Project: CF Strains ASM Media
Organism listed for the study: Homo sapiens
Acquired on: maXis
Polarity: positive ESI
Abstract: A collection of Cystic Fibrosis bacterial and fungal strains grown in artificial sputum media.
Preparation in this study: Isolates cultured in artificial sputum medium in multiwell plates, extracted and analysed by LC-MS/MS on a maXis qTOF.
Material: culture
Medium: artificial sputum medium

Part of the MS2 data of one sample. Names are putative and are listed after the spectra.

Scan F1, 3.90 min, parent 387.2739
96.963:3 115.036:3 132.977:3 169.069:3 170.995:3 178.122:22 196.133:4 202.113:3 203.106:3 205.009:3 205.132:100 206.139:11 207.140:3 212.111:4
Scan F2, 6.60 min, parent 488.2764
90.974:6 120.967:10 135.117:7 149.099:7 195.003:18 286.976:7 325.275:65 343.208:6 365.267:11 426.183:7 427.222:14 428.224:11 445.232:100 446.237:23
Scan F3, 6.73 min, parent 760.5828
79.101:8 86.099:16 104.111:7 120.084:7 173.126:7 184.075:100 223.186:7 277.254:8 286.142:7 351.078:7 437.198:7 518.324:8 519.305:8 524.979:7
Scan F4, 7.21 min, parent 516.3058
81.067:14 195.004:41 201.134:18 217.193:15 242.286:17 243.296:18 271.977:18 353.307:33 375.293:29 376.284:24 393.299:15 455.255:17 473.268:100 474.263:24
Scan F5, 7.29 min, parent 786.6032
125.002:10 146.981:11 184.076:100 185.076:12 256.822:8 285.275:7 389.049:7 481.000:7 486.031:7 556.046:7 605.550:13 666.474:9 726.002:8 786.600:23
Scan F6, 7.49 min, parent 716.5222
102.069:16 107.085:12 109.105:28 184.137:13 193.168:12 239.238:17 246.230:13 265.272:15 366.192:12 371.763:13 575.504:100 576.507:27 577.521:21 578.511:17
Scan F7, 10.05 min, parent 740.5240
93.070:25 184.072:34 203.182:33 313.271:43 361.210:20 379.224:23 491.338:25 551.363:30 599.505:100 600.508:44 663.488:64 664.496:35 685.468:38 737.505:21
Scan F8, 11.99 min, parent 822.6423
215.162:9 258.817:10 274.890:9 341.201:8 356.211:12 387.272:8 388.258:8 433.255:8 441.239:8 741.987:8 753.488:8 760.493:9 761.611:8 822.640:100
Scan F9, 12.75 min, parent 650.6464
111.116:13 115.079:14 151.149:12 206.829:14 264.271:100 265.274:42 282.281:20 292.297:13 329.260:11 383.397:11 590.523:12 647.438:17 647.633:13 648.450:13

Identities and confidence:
F1 (387.2739): Ion formula C20H36N4NaO2+; adduct and structure open.
F2 (488.2764): C22H44NNaO7P+; most likely C22H44NO7P as [M+Na]+. No structure assigned. Class: Glycerophospholipids.
Assigned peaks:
  445.232 C20H39NaO7P+
  427.222 C20H37NaO6P+
  365.267 C20H38NaO4+
  325.275 C20H37O3+
  195.003 C3H9NaO6P+
  135.117 C10H15+
F3 (760.5828): phosphatidylcholine; PC 34:1; C42H82NO8P; [M+H]+.
Assigned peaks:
  519.305 C26H48O8P+
  518.324 C26H49NO7P+
  277.254 C19H33O+
F4 (516.3058): Ion formula C24H48NNaO7P+; adduct and structure open. Class: Glycerophospholipids.
Assigned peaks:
  474.263 C21H42NNaO7P+
  473.268 C22H43NaO7P+
  455.255 C22H41NaO6P+
  393.299 C22H42NaO4+
  353.307 C22H41O3+
F5 (786.6032): Ion formula C44H85NO8P+; adduct and structure open. Class: Glycerophospholipids.
Assigned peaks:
  786.600 C44H85NO8P+ precursor
  605.550 C39H73O4+
  184.076 C12H10NO+
F6 (716.5222): Lipid: PE 34:2 (C39H74NO8P, [M+H]+).
Assigned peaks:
  577.521 C37H69O4+
  575.504 C37H67O4+
  239.238 C16H31O+
  107.085 C8H11+
F7 (740.5240): Ion formula C41H75NO8P+; adduct and structure open. Class: Glycerophospholipids.
Assigned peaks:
  664.496 C35H71NO8P+
  599.505 C39H67O4+
  379.224 C18H36O6P+
  184.072 C5H15NO4P+
  93.070 C7H9+
F8 (822.6423): Lipid: PC O-40:5 (C48H88NO7P, [M+H]+). Only the total of carbons and double bonds is known.
Assigned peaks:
  822.640 C48H89NO7P+ precursor
  388.258 C20H39NO4P+
F9 (650.6464): Fragments are those of a ceramide. Mass fits Cer 18:1;O2/24:0, C42H83NO3, as [M+H]+.
Assigned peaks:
  282.281 C18H36NO+
  264.271 C18H34N+
  151.149 C11H19+
  111.116 C8H15+
